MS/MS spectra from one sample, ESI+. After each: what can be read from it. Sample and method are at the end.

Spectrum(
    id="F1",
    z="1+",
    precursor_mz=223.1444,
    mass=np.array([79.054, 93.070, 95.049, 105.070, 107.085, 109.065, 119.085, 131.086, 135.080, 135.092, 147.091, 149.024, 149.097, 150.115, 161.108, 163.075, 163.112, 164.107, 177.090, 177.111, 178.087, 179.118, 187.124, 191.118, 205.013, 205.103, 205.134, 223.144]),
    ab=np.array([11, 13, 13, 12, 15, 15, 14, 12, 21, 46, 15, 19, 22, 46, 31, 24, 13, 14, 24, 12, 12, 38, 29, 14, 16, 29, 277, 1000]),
    annotation=["C6H7+", "C7H9+", "C6H7O+", "C8H9+", "C8H11+", "C7H9O+", "C9H11+", "C10H11+ (loss of C2H8N2O2)", "C9H11O+ (loss of C3H8N2O)", "C8H11N2+ (loss of C4H8O2)", "C9H11N2+ (loss of C3H8O2)", "", "C10H13O+ (loss of C2H6N2O)", "C9H14N2+•", "C10H13N2+ (loss of C2H6O2)", "C10H11O2+ (loss of C2H8N2)", "C11H15O+ (loss of CH4N2O)", "C10H14NO+ (loss of C2H5NO)", "C11H13O2+ (loss of CH6N2)", "", "C10H12NO2+ (loss of C2H7N)", "C10H15N2O+ (loss of C2H4O)", "C12H15N2+ (loss of 2 H2O)", "C11H15N2O+ (loss of CH4O)", "", "", "C12H17N2O+ (loss of H2O)", "C12H19N2O2+ (precursor)"]
)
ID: The ion is C12H19N2O2+. (p = 1.00). Eluted at 2.6 min.

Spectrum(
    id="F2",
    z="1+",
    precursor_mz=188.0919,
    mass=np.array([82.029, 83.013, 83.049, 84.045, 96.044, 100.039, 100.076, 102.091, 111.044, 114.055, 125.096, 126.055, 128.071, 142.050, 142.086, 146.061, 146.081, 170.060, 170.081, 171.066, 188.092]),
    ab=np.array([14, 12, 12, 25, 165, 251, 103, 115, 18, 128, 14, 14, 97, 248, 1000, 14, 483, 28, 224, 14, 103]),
    annotation=["", "", "", "", "C5H6NO+ (loss of C3H8O3)", "C4H6NO2+ (loss of C4H8O2)", "C5H10NO+ (loss of C3H4O3)", "C5H12NO+ (loss of C3H2O3)", "", "C5H8NO2+ (loss of C3H6O2)", "", "", "C6H10NO2+ (loss of C2H4O2)", "C6H8NO3+ (loss of C2H6O)", "C7H12NO2+ (loss of CH2O2)", "", "C6H12NO3+ (loss of C2H2O)", "", "C8H12NO3+ (loss of H2O)", "", "C8H14NO4+ (precursor)"]
)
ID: C8H14NO4+; most likely C8H13NO4 as [M+H]+. No structure assigned. (p = 0.94). Eluted at 2.6 min.

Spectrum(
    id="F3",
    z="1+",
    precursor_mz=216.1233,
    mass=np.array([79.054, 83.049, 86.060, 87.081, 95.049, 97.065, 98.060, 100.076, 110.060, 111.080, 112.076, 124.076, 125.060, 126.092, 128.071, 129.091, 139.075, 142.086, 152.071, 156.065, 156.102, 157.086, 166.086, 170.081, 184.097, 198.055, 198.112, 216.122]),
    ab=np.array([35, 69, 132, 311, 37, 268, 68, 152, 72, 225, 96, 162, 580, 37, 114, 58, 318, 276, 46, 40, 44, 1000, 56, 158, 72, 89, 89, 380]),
    annotation=["", "C5H7O+", "C4H8NO+", "C5H11O+", "", "C6H9O+", "C5H8NO+", "C5H10NO+", "C6H8NO+", "C7H11O+", "C6H10NO+", "C7H10NO+ (loss of C3H8O3)", "C7H9O2+ (loss of C3H9NO2)", "", "C6H10NO2+ (loss of C4H8O2)", "C7H13O2+ (loss of C3H5NO2)", "C8H11O2+ (loss of C2H7NO2)", "C7H12NO2+ (loss of C3H6O2)", "C8H10NO2+ (loss of C2H8O2)", "C7H10NO3+ (loss of C3H8O)", "C8H14NO2+ (loss of C2H4O2)", "C8H13O3+ (loss of C2H5NO)", "C9H12NO2+ (loss of CH6O2)", "C8H12NO3+ (loss of C2H6O)", "C9H14NO3+ (loss of CH4O)", "", "C10H16NO3+ (loss of H2O)", "C10H18NO4+ (precursor)"]
)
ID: The ion is C10H18NO4+. (p = 1.00). Eluted at 2.7 min.

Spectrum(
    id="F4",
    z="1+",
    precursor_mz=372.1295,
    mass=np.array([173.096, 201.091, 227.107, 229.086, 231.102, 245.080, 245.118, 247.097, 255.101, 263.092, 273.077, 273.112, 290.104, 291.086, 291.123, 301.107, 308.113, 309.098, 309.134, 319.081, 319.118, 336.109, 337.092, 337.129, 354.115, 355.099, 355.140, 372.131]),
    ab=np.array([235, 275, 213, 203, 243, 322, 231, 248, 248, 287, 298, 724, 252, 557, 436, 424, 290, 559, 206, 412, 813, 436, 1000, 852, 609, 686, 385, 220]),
    annotation=["C12H13O+", "C13H13O2+", "C15H15O2+", "C14H13O3+", "C14H15O3+", "C14H13O4+", "C15H17O3+", "C14H15O4+", "", "C14H15O5+", "C15H13O5+ (loss of CH9NO4)", "", "", "C15H15O6+ (loss of CH7NO3)", "", "", "C15H18NO6+ (loss of CH2O2 + H2O)", "C15H17O7+ (loss of CH5NO2)", "", "C16H15O7+ (loss of 2 H2O + NH3)", "", "", "C16H17O8+ (loss of H2O + NH3)", "", "", "", "", "C16H22NO9+ (precursor)"]
)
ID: The ion is C16H22NO9+. (p = 1.00). Eluted at 2.7 min.

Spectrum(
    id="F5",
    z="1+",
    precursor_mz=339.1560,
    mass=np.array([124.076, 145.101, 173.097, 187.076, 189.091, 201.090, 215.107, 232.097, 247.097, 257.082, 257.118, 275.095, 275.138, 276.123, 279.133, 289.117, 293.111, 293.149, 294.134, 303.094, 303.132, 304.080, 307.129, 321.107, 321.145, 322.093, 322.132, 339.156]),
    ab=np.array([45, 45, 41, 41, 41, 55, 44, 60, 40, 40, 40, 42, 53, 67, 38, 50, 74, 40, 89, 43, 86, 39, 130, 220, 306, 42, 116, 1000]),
    annotation=["C7H10NO+", "C11H13+", "C12H13O+", "C12H11O2+", "C12H13O2+", "C13H13O2+", "C14H15O2+", "C13H14NO3+", "C14H15O4+ (loss of C2H8N2O2)", "C15H13O4+ (loss of CH10N2O2)", "", "", "", "C15H18NO4+ (loss of CH5NO2)", "", "", "", "C15H21N2O4+ (loss of CH2O2)", "C15H20NO5+ (loss of CH3NO)", "", "", "", "C15H19N2O5+ (loss of CH4O)", "", "C16H21N2O5+ (loss of H2O)", "", "", "C16H23N2O6+ (precursor)"]
)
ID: The ion is C16H23N2O6+. (p = 0.94). Eluted at 2.7 min.
Candidates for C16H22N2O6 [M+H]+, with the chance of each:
  Pyriferine b, C=C1CCC(OC)C(=O)C1=C(O)C1(C)NC(=O)CCC(N)C(=O)O1, p=0.12
  not listed, p=0.88

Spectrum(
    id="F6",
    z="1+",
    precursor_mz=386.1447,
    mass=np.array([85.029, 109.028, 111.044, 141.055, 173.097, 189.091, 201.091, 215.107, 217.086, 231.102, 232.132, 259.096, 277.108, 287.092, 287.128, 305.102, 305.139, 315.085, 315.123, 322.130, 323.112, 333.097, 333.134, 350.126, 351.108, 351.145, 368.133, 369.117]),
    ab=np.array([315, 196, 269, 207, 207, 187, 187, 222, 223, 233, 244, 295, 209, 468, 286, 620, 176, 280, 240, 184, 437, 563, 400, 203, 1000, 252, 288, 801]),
    annotation=["C4H5O2+", "C6H5O2+", "C6H7O2+", "C7H9O3+", "C12H13O+", "C12H13O2+", "C13H13O2+", "C14H15O2+", "C13H13O3+", "C14H15O3+", "", "C15H15O4+", "C15H17O5+", "C16H15O5+ (loss of CH9NO4)", "", "C16H17O6+ (loss of CH7NO3)", "", "", "", "C16H20NO6+ (loss of CH2O2 + H2O)", "C16H19O7+ (loss of CH5NO2)", "C17H17O7+ (loss of 2 H2O + NH3)", "", "", "C17H19O8+ (loss of H2O + NH3)", "", "", "C17H21O9+ (loss of NH3)"]
)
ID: The ion is C17H24NO9+. (p = 1.00). Eluted at 2.7 min.

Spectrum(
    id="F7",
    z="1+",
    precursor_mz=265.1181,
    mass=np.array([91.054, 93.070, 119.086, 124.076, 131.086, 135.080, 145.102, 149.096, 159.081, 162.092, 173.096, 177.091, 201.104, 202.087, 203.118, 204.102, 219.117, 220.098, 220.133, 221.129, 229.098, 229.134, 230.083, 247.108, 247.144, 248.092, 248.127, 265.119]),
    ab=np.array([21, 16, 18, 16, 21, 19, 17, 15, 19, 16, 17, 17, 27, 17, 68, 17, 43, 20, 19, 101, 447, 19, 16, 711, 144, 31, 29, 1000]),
    annotation=["", "", "", "", "", "", "", "", "", "", "", "", "", "", "C12H15N2O+ (loss of CH2O3)", "", "", "", "", "C12H17N2O2+ (loss of CO2)", "C13H13N2O2+ (loss of 2 H2O)", "", "", "C13H15N2O3+ (loss of H2O)", "", "C13H14NO4+ (loss of NH3)", "", "C13H17N2O4+ (precursor)"]
)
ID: The ion is C13H17N2O4+. (p = 0.99). Eluted at 2.7 min.

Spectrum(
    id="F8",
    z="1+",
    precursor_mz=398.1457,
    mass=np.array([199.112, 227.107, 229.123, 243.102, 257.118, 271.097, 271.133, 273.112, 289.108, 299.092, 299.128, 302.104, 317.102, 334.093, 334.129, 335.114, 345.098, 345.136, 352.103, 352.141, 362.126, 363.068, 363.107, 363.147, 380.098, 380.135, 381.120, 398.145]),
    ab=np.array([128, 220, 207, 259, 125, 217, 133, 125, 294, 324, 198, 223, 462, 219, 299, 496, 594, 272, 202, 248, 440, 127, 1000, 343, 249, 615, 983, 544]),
    annotation=["C14H15O+", "C15H15O2+", "C15H17O2+", "C15H15O3+", "C16H17O3+", "C16H15O4+", "C17H19O3+", "C16H17O4+", "C16H17O5+", "C17H15O5+ (loss of CH9NO4)", "", "", "C17H17O6+ (loss of CH7NO3)", "C16H16NO7+ (loss of C2H8O2)", "C17H20NO6+ (loss of CH2O2 + H2O)", "", "C18H17O7+ (loss of 2 H2O + NH3)", "", "C16H18NO8+ (loss of C2H6O)", "C17H22NO7+ (loss of CH2O2)", "", "", "C18H19O8+ (loss of H2O + NH3)", "", "", "C18H22NO8+ (loss of H2O)", "", "C18H24NO9+ (precursor)"]
)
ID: The ion is C18H24NO9+. (p = 0.95). Eluted at 2.8 min.

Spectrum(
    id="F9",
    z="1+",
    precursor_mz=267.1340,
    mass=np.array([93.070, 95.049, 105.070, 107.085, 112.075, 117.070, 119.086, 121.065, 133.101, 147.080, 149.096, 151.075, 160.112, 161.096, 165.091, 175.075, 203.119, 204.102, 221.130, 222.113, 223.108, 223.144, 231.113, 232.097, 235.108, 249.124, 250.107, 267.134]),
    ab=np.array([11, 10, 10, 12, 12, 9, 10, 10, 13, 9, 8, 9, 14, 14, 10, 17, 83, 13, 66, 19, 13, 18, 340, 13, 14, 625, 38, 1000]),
    annotation=["", "", "", "", "", "", "", "", "", "", "", "", "", "", "", "", "C12H15N2O+ (loss of CH2O2 + H2O)", "", "", "", "", "", "C13H15N2O2+ (loss of 2 H2O)", "", "", "C13H17N2O3+ (loss of H2O)", "C13H16NO4+ (loss of NH3)", "C13H19N2O4+ (precursor)"]
)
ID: C13H19N2O4+; most likely C13H18N2O4 as [M+H]+. No structure assigned. (p = 0.78). Eluted at 2.8 min.

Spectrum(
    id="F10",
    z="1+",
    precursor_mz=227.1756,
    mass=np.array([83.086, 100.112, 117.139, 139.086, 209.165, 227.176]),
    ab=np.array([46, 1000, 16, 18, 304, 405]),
    annotation=["C6H11+", "C6H14N+", "", "", "C12H21N2O+ (loss of H2O)", "C12H23N2O2+ (precursor)"]
)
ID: The ion is C12H23N2O2+. (p = 1.00). Eluted at 2.8 min.

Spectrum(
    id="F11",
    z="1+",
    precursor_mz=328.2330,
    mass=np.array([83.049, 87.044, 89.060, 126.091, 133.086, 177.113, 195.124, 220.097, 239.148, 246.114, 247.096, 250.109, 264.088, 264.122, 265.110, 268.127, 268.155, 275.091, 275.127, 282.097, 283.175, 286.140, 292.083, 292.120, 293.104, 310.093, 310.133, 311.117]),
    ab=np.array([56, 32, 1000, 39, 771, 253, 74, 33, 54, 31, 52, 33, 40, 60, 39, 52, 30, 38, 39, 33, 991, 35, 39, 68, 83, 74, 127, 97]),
    annotation=["C5H7O+", "", "C4H9O2+", "", "C6H13O3+", "C8H17O4+", "C8H19O5+", "", "C10H23O6+ (loss of C4H11NO)", "", "", "", "", "", "", "", "", "", "", "", "C12H27O7+ (loss of C2H7N)", "", "", "", "", "", "", ""]
)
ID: C14H34NO7+; most likely C14H30O7 as [M+NH4]+. No structure assigned. Class: Organooxygen compounds. (p = 0.98). Eluted at 2.8 min.

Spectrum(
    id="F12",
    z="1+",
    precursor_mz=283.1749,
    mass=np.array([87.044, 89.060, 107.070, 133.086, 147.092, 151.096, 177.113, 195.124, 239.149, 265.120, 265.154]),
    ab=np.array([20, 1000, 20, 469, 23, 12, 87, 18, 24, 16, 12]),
    annotation=["C4H7O2+", "C4H9O2+", "", "C6H13O3+", "", "C6H15O4+", "C8H17O4+", "", "C10H23O6+ (loss of C2H4O)", "", ""]
)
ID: Neutral formula C12H26O7 ([M+H]+); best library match Hexaethylene glycol, SMILES OCCOCCOCCOCCOCCOCCO. Compound class: Organic oxygen compounds / Organooxygen compounds. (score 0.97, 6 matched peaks) Possibly an in-source product of F11. Eluted at 2.9 min.

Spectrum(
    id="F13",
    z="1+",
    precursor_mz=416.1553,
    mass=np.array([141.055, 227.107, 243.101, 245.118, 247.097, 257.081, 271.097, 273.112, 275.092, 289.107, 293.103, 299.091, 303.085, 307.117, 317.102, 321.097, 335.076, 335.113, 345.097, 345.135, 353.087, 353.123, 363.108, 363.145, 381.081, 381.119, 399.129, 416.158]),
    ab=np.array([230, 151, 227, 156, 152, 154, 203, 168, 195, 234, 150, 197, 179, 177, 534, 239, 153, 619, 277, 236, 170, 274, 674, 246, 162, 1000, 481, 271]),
    annotation=["C7H9O3+", "C15H15O2+", "C15H15O3+", "C15H17O3+", "C14H15O4+", "C15H13O4+", "C16H15O4+", "C16H17O4+", "C15H15O5+", "C16H17O5+", "C15H17O6+", "C17H15O5+", "", "C16H19O6+", "C17H17O6+ (loss of CH9NO4)", "C16H17O7+ (loss of C2H9NO3)", "C16H15O8+ (loss of C2H11NO2)", "C17H19O7+ (loss of CH7NO3)", "C18H17O7+ (loss of H9NO3)", "", "C16H17O9+ (loss of C2H9NO)", "C17H21O8+ (loss of CH5NO2)", "C18H19O8+ (loss of 2 H2O + NH3)", "", "", "C18H21O9+ (loss of H2O + NH3)", "C18H23O10+ (loss of NH3)", "C18H26NO10+ (precursor)"]
)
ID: C18H26NO10+; most likely C18H22O10 as [M+NH4]+. No structure assigned. (p = 0.96). Eluted at 2.9 min.

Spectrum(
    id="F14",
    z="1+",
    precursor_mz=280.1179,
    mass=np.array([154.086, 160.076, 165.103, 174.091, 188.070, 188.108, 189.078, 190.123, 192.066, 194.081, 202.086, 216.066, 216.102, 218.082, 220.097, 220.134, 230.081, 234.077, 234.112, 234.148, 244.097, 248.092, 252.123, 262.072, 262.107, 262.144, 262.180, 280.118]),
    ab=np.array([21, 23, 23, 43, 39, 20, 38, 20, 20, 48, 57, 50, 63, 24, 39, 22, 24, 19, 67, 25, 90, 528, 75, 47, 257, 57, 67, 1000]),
    annotation=["C8H12NO2+", "C10H10NO+", "", "C11H12NO+", "C11H10NO2+ (loss of C3H8O3)", "", "", "", "", "C10H12NO3+ (loss of C4H6O2)", "C12H12NO2+ (loss of C2H6O3)", "C12H10NO3+ (loss of C2H8O2)", "C13H14NO2+ (loss of CH2O2 + H2O)", "C12H12NO3+ (loss of C2H6O2)", "C12H14NO3+ (loss of C2H4O2)", "", "C13H12NO3+ (loss of CH6O2)", "", "", "", "C14H14NO3+ (loss of 2 H2O)", "C13H14NO4+ (loss of CH4O)", "C13H18NO4+ (loss of CO)", "", "C14H16NO4+ (loss of H2O)", "", "", "C14H18NO5+ (precursor)"]
)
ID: The ion is C14H18NO5+. (p = 1.00). Eluted at 2.9 min.

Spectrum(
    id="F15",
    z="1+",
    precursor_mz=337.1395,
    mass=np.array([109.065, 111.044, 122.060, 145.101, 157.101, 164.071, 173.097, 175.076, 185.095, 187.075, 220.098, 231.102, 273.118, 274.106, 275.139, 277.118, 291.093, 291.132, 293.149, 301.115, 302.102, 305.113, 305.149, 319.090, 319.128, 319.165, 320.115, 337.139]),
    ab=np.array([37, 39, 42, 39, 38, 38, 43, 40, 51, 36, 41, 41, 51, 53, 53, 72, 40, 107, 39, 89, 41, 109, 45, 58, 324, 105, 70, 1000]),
    annotation=["C7H9O+", "C6H7O2+", "C7H8NO+", "C11H13+", "C12H13+", "C9H10NO2+", "C12H13O+", "C11H11O2+", "C13H13O+", "C12H11O2+", "C12H14NO3+", "C14H15O3+", "", "", "C15H19N2O3+ (loss of CH2O3)", "C14H17N2O4+ (loss of C2H4O2)", "", "", "C15H21N2O4+ (loss of CO2)", "", "C16H16NO5+ (loss of H2O + NH3)", "C15H17N2O5+ (loss of CH4O)", "", "", "C16H19N2O5+ (loss of H2O)", "", "", "C16H21N2O6+ (precursor)"]
)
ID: The ion is C16H21N2O6+. (p = 0.95). Eluted at 2.9 min.

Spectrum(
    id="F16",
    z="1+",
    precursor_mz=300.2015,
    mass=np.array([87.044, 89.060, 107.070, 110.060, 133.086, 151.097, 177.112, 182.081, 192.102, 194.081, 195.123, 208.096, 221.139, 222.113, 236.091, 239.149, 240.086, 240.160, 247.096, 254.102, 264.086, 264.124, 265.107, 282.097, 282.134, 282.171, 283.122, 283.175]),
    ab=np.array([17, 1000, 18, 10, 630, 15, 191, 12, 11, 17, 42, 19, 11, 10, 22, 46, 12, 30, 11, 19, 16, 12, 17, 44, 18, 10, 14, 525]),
    annotation=["", "C4H9O2+", "", "", "C6H13O3+", "", "", "", "", "", "C8H19O5+", "", "", "", "", "C10H23O6+ (loss of C2H7NO)", "", "", "", "", "", "", "", "", "", "", "", "C12H27O7+ (loss of NH3)"]
)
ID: Hexaethylene glycol, OCCOCCOCCOCCOCCOCCO; C12H26O7, [M+NH4]+. No standard was run. Class: Organooxygen compounds. (p = 0.95). Eluted at 2.9 min.
Candidates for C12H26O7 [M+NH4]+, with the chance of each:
  Hexaethylene glycol, OCCOCCOCCOCCOCCOCCO, p=0.95
  not listed, p=0.05

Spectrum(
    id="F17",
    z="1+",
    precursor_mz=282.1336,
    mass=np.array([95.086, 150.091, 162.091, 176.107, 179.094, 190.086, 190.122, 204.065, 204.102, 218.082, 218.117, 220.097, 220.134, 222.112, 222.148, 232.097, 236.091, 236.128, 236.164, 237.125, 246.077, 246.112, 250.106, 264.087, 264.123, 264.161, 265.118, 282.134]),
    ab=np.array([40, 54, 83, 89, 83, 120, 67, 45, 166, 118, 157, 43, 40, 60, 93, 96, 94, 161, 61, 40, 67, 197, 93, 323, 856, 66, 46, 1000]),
    annotation=["C7H11+", "C9H12NO+", "C10H12NO+", "C11H14NO+", "", "C11H12NO2+ (loss of C3H8O3)", "C12H16NO+ (loss of C2H4O4)", "C11H10NO3+ (loss of C3H10O2)", "C12H14NO2+ (loss of C2H6O3)", "C12H12NO3+ (loss of C2H8O2)", "C13H16NO2+ (loss of CH2O2 + H2O)", "C12H14NO3+ (loss of C2H6O2)", "C13H18NO2+ (loss of CH2O3)", "C12H16NO3+ (loss of C2H4O2)", "", "C13H14NO3+ (loss of CH6O2)", "C12H14NO4+ (loss of C2H6O)", "C13H18NO3+ (loss of CH2O2)", "", "", "", "C14H16NO3+ (loss of 2 H2O)", "", "", "C14H18NO4+ (loss of H2O)", "", "", "C14H20NO5+ (precursor)"]
)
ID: The ion is C14H20NO5+. (p = 1.00). Eluted at 3.0 min.

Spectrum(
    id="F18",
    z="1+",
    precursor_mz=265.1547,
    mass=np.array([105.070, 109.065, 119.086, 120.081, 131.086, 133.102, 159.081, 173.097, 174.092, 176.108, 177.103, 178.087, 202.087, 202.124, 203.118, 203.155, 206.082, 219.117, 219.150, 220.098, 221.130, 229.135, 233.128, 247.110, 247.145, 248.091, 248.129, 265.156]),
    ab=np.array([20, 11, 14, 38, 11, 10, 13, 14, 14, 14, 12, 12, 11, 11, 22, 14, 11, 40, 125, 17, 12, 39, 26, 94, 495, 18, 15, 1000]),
    annotation=["C8H9+", "", "", "C8H10N+", "", "", "", "", "", "", "", "", "", "", "C12H15N2O+ (loss of C2H6O2)", "", "", "", "C13H19N2O+ (loss of CH2O2)", "", "", "", "C13H17N2O2+ (loss of CH4O)", "", "C14H19N2O2+ (loss of H2O)", "", "", "C14H21N2O3+ (precursor)"]
)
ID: The ion is C14H21N2O3+. (p = 1.00). Eluted at 3.0 min.

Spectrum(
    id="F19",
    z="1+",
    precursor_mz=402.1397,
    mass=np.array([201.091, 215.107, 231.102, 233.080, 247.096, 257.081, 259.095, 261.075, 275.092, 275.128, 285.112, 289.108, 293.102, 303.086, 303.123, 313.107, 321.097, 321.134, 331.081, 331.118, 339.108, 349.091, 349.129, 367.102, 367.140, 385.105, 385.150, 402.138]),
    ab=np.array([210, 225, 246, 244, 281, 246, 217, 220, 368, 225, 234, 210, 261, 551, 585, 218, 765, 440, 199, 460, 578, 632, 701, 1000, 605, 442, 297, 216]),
    annotation=["C13H13O2+", "C14H15O2+", "C14H15O3+", "", "C14H15O4+", "C15H13O4+", "", "", "C15H15O5+", "C16H19O4+", "", "C16H17O5+", "C15H17O6+", "C16H15O6+ (loss of CH9NO4)", "", "", "C16H17O7+ (loss of CH7NO3)", "", "C17H15O7+ (loss of H9NO3)", "", "C16H19O8+ (loss of CH5NO2)", "C17H17O8+ (loss of 2 H2O + NH3)", "", "C17H19O9+ (loss of H2O + NH3)", "", "", "", "C17H24NO10+ (precursor)"]
)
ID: C17H24NO10+; most likely C17H20O10 as [M+NH4]+. No structure assigned. (p = 0.96). Eluted at 3.0 min.

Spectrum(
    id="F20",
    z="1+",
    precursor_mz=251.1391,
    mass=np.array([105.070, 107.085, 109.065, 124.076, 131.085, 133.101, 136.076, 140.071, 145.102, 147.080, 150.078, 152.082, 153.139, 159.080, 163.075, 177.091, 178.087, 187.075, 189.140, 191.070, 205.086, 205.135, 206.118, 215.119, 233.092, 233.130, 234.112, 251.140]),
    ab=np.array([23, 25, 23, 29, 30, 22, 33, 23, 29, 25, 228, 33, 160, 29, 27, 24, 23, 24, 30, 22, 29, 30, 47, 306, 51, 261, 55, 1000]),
    annotation=["C8H9+", "C8H11+", "C7H9O+", "C7H10NO+", "C10H11+", "C10H13+", "C8H10NO+", "C7H10NO2+", "C11H13+", "C10H11O+", "", "", "C9H17N2+ (loss of C4H2O3)", "C11H11O+ (loss of C2H8N2O2)", "C10H11O2+ (loss of C3H8N2O)", "C11H13O2+ (loss of C2H6N2O)", "C10H12NO2+ (loss of C3H7NO)", "C12H11O2+ (loss of CH8N2O)", "C12H17N2+ (loss of CH2O3)", "C11H11O3+ (loss of C2H8N2)", "C12H13O3+ (loss of CH6N2)", "C12H17N2O+ (loss of CH2O2)", "C12H16NO2+ (loss of CH3NO)", "C13H15N2O+ (loss of 2 H2O)", "", "C13H17N2O2+ (loss of H2O)", "C13H16NO3+ (loss of NH3)", "C13H19N2O3+ (precursor)"]
)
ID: The ion is C13H19N2O3+. (p = 0.99). Eluted at 3.0 min.

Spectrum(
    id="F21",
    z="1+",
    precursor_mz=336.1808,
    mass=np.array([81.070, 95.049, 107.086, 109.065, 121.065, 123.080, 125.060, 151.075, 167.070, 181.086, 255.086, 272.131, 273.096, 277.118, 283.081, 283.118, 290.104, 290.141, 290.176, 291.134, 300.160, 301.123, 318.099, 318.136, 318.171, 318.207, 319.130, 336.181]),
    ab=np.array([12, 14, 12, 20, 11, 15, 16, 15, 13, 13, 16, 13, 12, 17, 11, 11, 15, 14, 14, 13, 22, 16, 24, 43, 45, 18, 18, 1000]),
    annotation=["C6H9+", "C6H7O+", "C8H11+", "C7H9O+", "C8H9O+", "C8H11O+", "C7H9O2+", "C9H11O2+", "C9H11O3+", "C10H13O3+", "", "", "", "", "", "", "", "", "C17H24NO3+ (loss of CH2O2)", "", "C18H22NO3+ (loss of 2 H2O)", "", "", "", "C18H24NO4+ (loss of H2O)", "", "", "C18H26NO5+ (precursor)"]
)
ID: The ion is C18H26NO5+. (p = 0.95). Eluted at 3.0 min.

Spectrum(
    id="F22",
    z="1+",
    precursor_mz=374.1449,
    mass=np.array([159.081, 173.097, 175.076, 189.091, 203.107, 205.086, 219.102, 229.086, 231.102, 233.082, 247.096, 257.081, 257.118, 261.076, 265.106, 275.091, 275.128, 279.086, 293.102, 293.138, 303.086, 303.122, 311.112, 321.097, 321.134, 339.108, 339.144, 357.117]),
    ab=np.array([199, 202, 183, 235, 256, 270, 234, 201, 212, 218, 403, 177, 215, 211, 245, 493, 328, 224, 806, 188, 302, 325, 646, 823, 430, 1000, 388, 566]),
    annotation=["C11H11O+", "C12H13O+", "C11H11O2+", "C12H13O2+", "C13H15O2+", "C12H13O3+", "C13H15O3+", "C14H13O3+", "C14H15O3+", "C13H13O4+", "C14H15O4+", "C15H13O4+", "", "C14H13O5+", "", "C15H15O5+ (loss of CH9NO4)", "", "C14H15O6+ (loss of C2H9NO3)", "C15H17O6+ (loss of CH7NO3)", "", "C16H15O6+ (loss of H9NO3)", "", "C15H19O7+ (loss of CH5NO2)", "C16H17O7+ (loss of 2 H2O + NH3)", "", "C16H19O8+ (loss of H2O + NH3)", "", ""]
)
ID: C16H24NO9+; most likely C16H20O9 as [M+NH4]+. No structure assigned. (p = 0.98). Eluted at 3.0 min.

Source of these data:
Source given for the study: Coral reef
Material: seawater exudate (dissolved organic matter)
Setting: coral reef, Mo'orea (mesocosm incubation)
Title: IIN - Coral Reef Metabolites Moorea
Accession: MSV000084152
